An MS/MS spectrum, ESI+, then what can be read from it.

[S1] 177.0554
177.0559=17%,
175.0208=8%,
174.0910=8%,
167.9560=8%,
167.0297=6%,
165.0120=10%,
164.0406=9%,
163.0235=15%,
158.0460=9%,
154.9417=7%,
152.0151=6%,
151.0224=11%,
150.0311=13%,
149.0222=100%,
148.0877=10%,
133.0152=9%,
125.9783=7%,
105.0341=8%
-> Composition C10H9O3+; not identified further. Possibly formed in the source. Estimated probability 0.93. Observed at 5.1 min.
Peaks: 177.0559 precursor; 149.0222 C8H5O3+; 105.0341 C7H5O+

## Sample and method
Instrument: maXis 4G
Study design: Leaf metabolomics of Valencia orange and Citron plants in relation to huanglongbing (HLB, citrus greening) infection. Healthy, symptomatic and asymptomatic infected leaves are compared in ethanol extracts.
Run type: blank
Dataset: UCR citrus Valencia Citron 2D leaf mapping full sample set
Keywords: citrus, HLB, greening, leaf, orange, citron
